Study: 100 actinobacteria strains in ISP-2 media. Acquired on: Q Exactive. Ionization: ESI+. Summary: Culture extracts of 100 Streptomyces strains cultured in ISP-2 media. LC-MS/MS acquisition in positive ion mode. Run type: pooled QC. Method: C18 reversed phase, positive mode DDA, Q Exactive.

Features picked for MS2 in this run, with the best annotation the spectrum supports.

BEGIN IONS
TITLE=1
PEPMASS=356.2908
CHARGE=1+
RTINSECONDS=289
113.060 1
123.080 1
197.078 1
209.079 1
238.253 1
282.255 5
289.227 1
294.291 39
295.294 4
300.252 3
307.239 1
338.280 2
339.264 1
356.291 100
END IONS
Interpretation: Likely formula C19H37N3O3 ([M+H]+, ion C19H38N3O3+). (p = 0.88).
Peaks:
- 282.255 C16H32N3O+ (loss of C3H6O2)
- 294.291 C18H36N3+ (loss of CH2O3)
- 300.252 C17H34NO3+ (loss of C2H4N2)
- 338.280 C19H36N3O2+ (loss of H2O)
- 356.291 C19H38N3O3+ precursor

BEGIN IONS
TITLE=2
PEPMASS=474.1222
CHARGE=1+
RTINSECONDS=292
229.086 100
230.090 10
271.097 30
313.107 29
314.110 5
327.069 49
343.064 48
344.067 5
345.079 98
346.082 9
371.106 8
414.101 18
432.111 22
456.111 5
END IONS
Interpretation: Likely formula C23H23NO8S ([M+H]+, ion C23H24NO8S+). (p = 0.91).
Peaks:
- 229.086 C14H13O3+
- 271.097 C16H15O4+
- 313.107 C18H17O5+ (loss of C5H7NO3S)
- 327.069 C18H15O4S+ (loss of C5H9NO4)
- 343.064 C18H15O5S+ (loss of C5H9NO3)
- 345.079 C18H17O5S+ (loss of C5H7NO3)
- 414.101 C21H20NO6S+ (loss of C2H4O2)
- 432.111 C21H22NO7S+ (loss of C2H2O)
- 456.111 C23H22NO7S+ (loss of H2O)

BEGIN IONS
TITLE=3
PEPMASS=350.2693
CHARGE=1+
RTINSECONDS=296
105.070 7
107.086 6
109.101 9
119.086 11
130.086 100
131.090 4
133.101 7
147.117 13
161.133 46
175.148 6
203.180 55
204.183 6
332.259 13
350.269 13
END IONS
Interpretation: Ion formula C21H36NO3+; adduct and structure open. (p = 0.99).
Peaks:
- 105.070 C8H9+
- 107.086 C8H11+
- 109.101 C8H13+
- 119.086 C9H11+
- 130.086 C6H12NO2+
- 133.101 C10H13+
- 147.117 C11H15+
- 161.133 C12H17+ (loss of C9H19NO3)
- 175.148 C13H19+ (loss of C8H17NO3)
- 203.180 C15H23+ (loss of C6H13NO3)
- 332.259 C21H34NO2+ (loss of H2O)
- 350.269 C21H36NO3+ precursor

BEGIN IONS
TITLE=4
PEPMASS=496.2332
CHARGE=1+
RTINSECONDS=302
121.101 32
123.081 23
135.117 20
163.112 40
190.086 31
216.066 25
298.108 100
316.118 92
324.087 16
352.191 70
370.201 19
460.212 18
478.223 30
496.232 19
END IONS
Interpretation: Ion formula C28H34NO7+; adduct and structure open. (p = 0.98).
Peaks:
- 121.101 C9H13+
- 123.081 C8H11O+
- 135.117 C10H15+
- 163.112 C11H15O+
- 190.086 C11H12NO2+
- 216.066 C12H10NO3+
- 298.108 C17H16NO4+ (loss of C11H18O3)
- 316.118 C17H18NO5+ (loss of C11H16O2)
- 324.087 C18H14NO5+ (loss of C10H20O2)
- 352.191 C22H26NO3+ (loss of C6H8O4)
- 370.201 C22H28NO4+ (loss of C6H6O3)
- 460.212 C28H30NO5+ (loss of 2 H2O)
- 478.223 C28H32NO6+ (loss of H2O)
- 496.232 C28H34NO7+ precursor

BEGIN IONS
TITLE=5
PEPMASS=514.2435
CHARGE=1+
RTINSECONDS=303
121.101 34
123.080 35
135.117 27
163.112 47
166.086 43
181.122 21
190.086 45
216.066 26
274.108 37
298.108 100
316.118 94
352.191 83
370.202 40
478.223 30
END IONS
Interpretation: Likely formula C28H35NO8 ([M+H]+, ion C28H36NO8+). (p = 0.97).
Possible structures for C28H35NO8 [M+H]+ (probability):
- 10% CCC1C=CC(O)C(C)OC(=O)C(C)=CCC(=O)Nc2cc(O)cc3c2OC2(CC1)CC(=O)C(C)C3O2
- 4% CCC1C=CC(C(C)O)OC(=O)C(C)=CCC(=O)Nc2cc(O)cc3c2OC2(CC1)CC(=O)C(C)C3O2
- 86% none of these
Peaks:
- 121.101 C9H13+
- 123.080 C8H11O+
- 135.117 C10H15+
- 163.112 C11H15O+
- 166.086 C9H12NO2+
- 181.122 C11H17O2+
- 190.086 C11H12NO2+
- 216.066 C12H10NO3+
- 274.108 C15H16NO4+
- 298.108 C17H16NO4+
- 316.118 C17H18NO5+ (loss of C11H18O3)
- 352.191 C22H26NO3+ (loss of C6H10O5)
- 370.202 C22H28NO4+ (loss of C6H8O4)
- 478.223 C28H32NO6+ (loss of 2 H2O)

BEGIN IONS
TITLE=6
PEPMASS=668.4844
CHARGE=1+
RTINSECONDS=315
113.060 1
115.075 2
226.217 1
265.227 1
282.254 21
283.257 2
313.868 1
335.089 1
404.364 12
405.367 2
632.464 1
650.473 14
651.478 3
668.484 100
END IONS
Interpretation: C36H66N3O8+ fits the precursor and fragments; [M+H]+ of C36H65N3O8. Structure not assigned.
Peaks:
- 113.060 C6H9O2+
- 115.075 C6H11O2+
- 226.217 C14H28NO+
- 265.227 C16H29N2O+
- 282.254 C16H32N3O+
- 404.364 C25H46N3O+
- 632.464 C36H62N3O6+ (loss of 2 H2O)
- 650.473 C36H64N3O7+ (loss of H2O)
- 668.484 C36H66N3O8+ precursor

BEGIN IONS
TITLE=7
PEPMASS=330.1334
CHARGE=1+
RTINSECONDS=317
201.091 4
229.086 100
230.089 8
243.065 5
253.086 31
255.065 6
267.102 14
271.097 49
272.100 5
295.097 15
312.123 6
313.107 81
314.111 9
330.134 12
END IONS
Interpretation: Ion formula C18H20NO5+; adduct and structure open. (p = 1.00).
Peaks:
- 229.086 C14H13O3+ (loss of C4H7NO2)
- 243.065 C14H11O4+ (loss of C4H9NO)
- 253.086 C16H13O3+ (loss of C2H7NO2)
- 255.065 C15H11O4+ (loss of C3H9NO)
- 267.102 C17H15O3+ (loss of CH5NO2)
- 271.097 C16H15O4+ (loss of C2H5NO)
- 295.097 C18H15O4+ (loss of H2O + NH3)
- 312.123 C18H18NO4+ (loss of H2O)
- 313.107 C18H17O5+ (loss of NH3)
- 330.134 C18H20NO5+ precursor

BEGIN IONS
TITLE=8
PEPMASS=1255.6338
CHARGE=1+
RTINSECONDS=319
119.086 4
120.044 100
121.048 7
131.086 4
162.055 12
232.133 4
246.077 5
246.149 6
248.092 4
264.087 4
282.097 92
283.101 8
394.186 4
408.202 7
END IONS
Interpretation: No confident match or formula.

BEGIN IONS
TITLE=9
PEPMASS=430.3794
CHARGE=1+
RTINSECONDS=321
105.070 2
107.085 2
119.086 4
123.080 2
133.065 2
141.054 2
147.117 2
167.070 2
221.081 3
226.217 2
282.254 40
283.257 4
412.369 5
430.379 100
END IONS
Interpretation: Tentative composition C27H48N3O+. (p = 0.79).
Peaks:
- 105.070 C8H9+
- 107.085 C8H11+
- 119.086 C9H11+
- 123.080 C8H11O+
- 133.065 C9H9O+
- 147.117 C11H15+
- 226.217 C14H28NO+
- 282.254 C16H32N3O+ (loss of C11H16)
- 412.369 C27H46N3+ (loss of H2O)
- 430.379 C27H48N3O+ precursor

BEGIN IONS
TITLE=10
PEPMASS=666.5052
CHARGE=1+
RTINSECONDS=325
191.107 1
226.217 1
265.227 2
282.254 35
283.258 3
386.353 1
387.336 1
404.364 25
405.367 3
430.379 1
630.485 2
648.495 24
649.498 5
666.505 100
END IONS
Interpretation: Precursor ion composition C37H68N3O7+; no structure assigned.
Peaks:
- 265.227 C16H29N2O+
- 282.254 C16H32N3O+
- 404.364 C25H46N3O+
- 630.485 C37H64N3O5+ (loss of 2 H2O)
- 648.495 C37H66N3O6+ (loss of H2O)
- 666.505 C37H68N3O7+ precursor

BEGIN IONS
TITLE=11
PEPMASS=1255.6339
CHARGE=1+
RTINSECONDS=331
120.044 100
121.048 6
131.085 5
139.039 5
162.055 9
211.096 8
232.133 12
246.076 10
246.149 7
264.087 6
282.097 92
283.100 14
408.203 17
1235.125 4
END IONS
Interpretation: No confident match or formula.

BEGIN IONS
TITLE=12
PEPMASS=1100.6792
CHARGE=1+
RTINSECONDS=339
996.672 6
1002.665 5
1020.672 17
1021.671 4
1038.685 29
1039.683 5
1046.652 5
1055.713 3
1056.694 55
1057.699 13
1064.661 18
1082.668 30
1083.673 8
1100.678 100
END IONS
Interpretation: Unassigned.

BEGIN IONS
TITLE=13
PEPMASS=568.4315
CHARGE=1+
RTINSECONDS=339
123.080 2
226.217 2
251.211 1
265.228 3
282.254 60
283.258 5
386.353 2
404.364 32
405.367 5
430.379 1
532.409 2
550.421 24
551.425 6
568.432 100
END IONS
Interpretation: Tentative composition C31H58N3O6+. (p = 0.51).
Peaks:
- 265.228 C16H29N2O+
- 282.254 C16H32N3O+
- 386.353 C25H44N3+ (loss of C6H14O6)
- 404.364 C25H46N3O+ (loss of C6H12O5)
- 550.421 C31H56N3O5+ (loss of H2O)
- 568.432 C31H58N3O6+ precursor

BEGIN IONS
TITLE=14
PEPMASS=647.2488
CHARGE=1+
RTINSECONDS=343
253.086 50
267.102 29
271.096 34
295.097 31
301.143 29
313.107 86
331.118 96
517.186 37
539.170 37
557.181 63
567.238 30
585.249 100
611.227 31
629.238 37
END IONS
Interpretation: Likely formula C36H38O11 ([M+H]+, ion C36H39O11+). (p = 0.92).
Peaks:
- 253.086 C16H13O3+
- 267.102 C17H15O3+
- 271.096 C16H15O4+
- 295.097 C18H15O4+
- 301.143 C18H21O4+
- 313.107 C18H17O5+
- 331.118 C18H19O6+
- 517.186 C30H29O8+ (loss of C6H10O3)
- 557.181 C32H29O9+ (loss of C4H10O2)
- 567.238 C35H35O7+ (loss of CH4O4)
- 585.249 C35H37O8+ (loss of CH2O3)
- 611.227 C36H35O9+ (loss of 2 H2O)
- 629.238 C36H37O10+ (loss of H2O)

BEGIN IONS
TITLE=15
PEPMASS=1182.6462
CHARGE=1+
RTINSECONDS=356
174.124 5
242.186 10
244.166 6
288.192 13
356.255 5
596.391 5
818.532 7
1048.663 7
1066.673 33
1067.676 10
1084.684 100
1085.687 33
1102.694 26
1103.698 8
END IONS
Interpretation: Unassigned.

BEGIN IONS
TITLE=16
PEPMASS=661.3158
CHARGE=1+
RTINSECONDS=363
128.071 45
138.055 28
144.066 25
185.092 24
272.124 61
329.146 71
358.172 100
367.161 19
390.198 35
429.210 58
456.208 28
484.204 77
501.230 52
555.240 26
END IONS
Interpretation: Likely formula C26H44N8O12 ([M+H]+, ion C26H45N8O12+). Class: Carboxylic acids and derivatives. (p = 0.94).
Peaks:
- 128.071 C6H10NO2+
- 138.055 C7H8NO2+
- 144.066 C6H10NO3+
- 185.092 C8H13N2O3+
- 272.124 C11H18N3O5+
- 484.204 C20H30N5O9+ (loss of C6H15N3O3)
- 501.230 C20H33N6O9+ (loss of C6H12N2O3)
- 555.240 C23H35N6O10+ (loss of C3H10N2O2)

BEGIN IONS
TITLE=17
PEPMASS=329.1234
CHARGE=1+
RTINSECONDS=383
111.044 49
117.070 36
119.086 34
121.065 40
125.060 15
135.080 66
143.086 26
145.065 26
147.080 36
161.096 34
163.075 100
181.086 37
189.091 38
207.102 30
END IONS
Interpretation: Likely formula C15H20O8 ([M+H]+, ion C15H21O8+). (p = 0.89).
Peaks:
- 111.044 C6H7O2+
- 117.070 C9H9+
- 119.086 C9H11+
- 121.065 C8H9O+
- 125.060 C7H9O2+
- 135.080 C9H11O+ (loss of C6H10O7)
- 143.086 C11H11+ (loss of C4H10O8)
- 145.065 C10H9O+ (loss of C5H12O7)
- 147.080 C10H11O+ (loss of C5H10O7)
- 161.096 C11H13O+ (loss of C4H8O7)
- 163.075 C10H11O2+ (loss of C5H10O6)
- 181.086 C10H13O3+ (loss of C5H8O5)
- 189.091 C12H13O2+ (loss of C3H8O6)
- 207.102 C12H15O3+ (loss of C3H6O5)

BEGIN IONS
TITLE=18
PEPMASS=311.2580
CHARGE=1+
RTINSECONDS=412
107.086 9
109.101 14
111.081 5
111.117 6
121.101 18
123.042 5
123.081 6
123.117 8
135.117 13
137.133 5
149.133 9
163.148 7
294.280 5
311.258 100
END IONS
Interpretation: Ion formula C19H35O3+; adduct and structure open. (p = 1.00).
Peaks:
- 107.086 C8H11+
- 109.101 C8H13+
- 111.081 C7H11O+
- 111.117 C8H15+
- 121.101 C9H13+ (loss of C10H22O3)
- 123.081 C8H11O+ (loss of C11H24O2)
- 123.117 C9H15+ (loss of C10H20O3)
- 135.117 C10H15+ (loss of C9H20O3)
- 137.133 C10H17+ (loss of C9H18O3)
- 149.133 C11H17+ (loss of C8H18O3)
- 163.148 C12H19+ (loss of C7H16O3)
- 311.258 C19H35O3+ precursor

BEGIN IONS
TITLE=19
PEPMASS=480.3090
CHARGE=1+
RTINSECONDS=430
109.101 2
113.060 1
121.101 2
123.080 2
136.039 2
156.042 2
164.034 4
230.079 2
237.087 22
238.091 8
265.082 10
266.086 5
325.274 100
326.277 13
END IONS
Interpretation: Ion formula C23H47NO7P+; adduct and structure open. Class: Glycerophospholipids. (p = 0.95).
Peaks:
- 164.034 C8H6NO3+
- 325.274 C20H37O3+ (loss of C3H10NO4P)

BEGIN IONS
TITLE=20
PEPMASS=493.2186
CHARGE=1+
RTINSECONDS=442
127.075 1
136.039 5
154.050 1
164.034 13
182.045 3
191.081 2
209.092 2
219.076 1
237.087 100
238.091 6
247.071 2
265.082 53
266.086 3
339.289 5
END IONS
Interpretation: Likely formula C24H32N2O9 ([M+H]+, ion C24H33N2O9+). Class: Benzene and substituted derivatives. (p = 0.96).
Possible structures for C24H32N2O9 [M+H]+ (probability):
- 10% Antimycin A5b, CCC1C(=O)OC(C)C(NC(=O)c2cccc(NC=O)c2O)C(=O)OC(C)C1OC(=O)CC(C)C
- 6% CCCC1C(=O)OC(C)C(NC(=O)c2cccc(NC=O)c2O)C(=O)OC(C)C1OC(=O)C(C)C (in silico)
- 3% CCCCC1C(=O)OC(C)C(NC(=O)c2cccc(NC=O)c2O)C(=O)OC(C)C1OC(=O)CC (in silico)
- 81% none of these
Peaks:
- 136.039 C7H6NO2+
- 164.034 C8H6NO3+
- 237.087 C11H13N2O4+
- 265.082 C12H13N2O5+
